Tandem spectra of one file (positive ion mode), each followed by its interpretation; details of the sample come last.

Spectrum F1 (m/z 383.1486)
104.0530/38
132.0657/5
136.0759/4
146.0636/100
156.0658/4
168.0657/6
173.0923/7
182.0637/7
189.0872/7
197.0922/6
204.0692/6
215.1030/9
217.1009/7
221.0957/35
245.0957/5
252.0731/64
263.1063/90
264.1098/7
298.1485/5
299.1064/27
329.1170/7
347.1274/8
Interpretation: Fragments: 263.1063 C10H19N2O4S+, 221.0957 C8H17N2O3S+, 146.0636 C6H12NOS+, 104.0530 C4H10NS+. C14H27N2O8S+; most likely C14H26N2O8S as [M+H]+. No structure assigned. It comes off at 0.7 min.

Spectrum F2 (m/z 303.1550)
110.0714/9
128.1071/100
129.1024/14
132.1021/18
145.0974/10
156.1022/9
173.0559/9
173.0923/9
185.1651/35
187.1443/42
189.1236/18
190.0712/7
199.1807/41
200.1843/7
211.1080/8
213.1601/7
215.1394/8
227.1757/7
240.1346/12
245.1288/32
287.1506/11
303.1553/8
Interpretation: Fragments: 189.1236 C8H17N2O3+, 187.1443 C9H19N2O2+, 185.1651 C10H21N2O+, 145.0974 C6H13N2O2+, 132.1021 C6H14NO2+, 128.1071 C7H14NO+. C13H23N2O6+; most likely C13H22N2O6 as [M+H]+. No structure assigned. It comes off at 1.0 min.

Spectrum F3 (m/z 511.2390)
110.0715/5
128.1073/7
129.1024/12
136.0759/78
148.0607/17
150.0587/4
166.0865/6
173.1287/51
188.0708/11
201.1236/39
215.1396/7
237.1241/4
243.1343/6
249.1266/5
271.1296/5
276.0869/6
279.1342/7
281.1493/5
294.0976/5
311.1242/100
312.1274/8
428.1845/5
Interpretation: Fragment formulas: 311.1242 C14H19N2O6+, 173.1287 C8H17N2O2+. C23H35N4O9+; most likely C23H34N4O9 as [M+H]+. No structure assigned. It comes off at 1.0 min.

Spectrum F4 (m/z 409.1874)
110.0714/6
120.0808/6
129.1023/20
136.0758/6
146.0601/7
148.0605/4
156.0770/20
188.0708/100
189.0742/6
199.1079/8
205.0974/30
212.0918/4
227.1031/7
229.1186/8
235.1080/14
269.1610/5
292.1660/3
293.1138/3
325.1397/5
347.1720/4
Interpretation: Main product ions: 235.1080 C12H15N2O3+, 205.0974 C11H13N2O2+, 188.0708 C11H10NO2+, 156.0770 C6H10N3O2+. The ion is C22H25N4O4+. Likely class: Carboxylic acids and derivatives. It comes off at 1.1 min.
Ranked candidates for C22H24N4O4 [M+H]+: 33% NCC(=O)NC(Cc1ccccc1)C(=O)NC(Cc1c[nH]c2ccccc12)C(=O)O; 9% NC(Cc1ccccc1)C(=O)NCC(=O)NC(Cc1c[nH]c2ccccc12)C(=O)O; 58% not listed

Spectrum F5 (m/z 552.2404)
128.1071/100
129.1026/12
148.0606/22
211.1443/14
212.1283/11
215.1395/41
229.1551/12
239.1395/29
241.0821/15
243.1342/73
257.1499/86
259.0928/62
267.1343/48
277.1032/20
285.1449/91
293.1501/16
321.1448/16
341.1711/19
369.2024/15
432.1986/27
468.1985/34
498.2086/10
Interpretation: Assigned ions: 285.1449 C13H21N2O5+, 267.1343 C13H19N2O4+, 259.0928 C10H15N2O6+, 257.1499 C12H21N2O4+, 243.1342 C11H19N2O4+, 128.1071 C7H14NO+. C22H38N3O13+; most likely C22H37N3O13 as [M+H]+. No structure assigned. It comes off at 1.2 min.

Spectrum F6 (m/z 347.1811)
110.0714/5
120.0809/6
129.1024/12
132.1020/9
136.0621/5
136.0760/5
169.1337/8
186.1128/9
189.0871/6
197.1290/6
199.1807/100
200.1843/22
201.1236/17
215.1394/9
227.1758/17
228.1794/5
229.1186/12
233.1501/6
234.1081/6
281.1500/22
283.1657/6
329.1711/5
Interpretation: Peaks explained: 281.1500 C14H21N2O4+, 199.1807 C11H23N2O+. C15H27N2O7+; most likely C15H26N2O7 as [M+H]+. No structure assigned. It comes off at 1.3 min.

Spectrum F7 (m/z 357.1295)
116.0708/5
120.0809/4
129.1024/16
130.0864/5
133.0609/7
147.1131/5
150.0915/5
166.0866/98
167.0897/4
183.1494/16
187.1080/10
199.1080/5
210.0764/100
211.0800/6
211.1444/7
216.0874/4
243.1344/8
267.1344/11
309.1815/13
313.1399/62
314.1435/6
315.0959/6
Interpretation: Main product ions: 313.1399 C14H21N2O6+, 267.1344 C13H19N2O4+, 243.1344 C11H19N2O4+, 210.0764 C10H12NO4+, 187.1080 C8H15N2O3+, 166.0866 C9H12NO2+. Formula only (level 4): C15H20N2O8, [M+H]+. It comes off at 1.3 min.

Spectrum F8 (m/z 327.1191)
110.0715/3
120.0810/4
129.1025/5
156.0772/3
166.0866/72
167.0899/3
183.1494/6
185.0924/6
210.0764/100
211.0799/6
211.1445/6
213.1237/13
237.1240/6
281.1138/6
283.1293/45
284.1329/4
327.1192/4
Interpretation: Fragments: 283.1293 C13H19N2O5+, 213.1237 C10H17N2O3+, 210.0764 C10H12NO4+, 166.0866 C9H12NO2+. C14H19N2O7+; most likely C14H18N2O7 as [M+H]+. No structure assigned. It comes off at 1.3 min.

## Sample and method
Organism or sample type: Methylibium sp. CF468
MS platform: Q Exactive
Sample: material: culture supernatant; medium: R2A; extract: methanol-water (1:1); strain: Methylibium sp. CF468; method: C18 reverse phase, positive mode, Q Exactive
Data set: Populus trees 153 microbial isolates
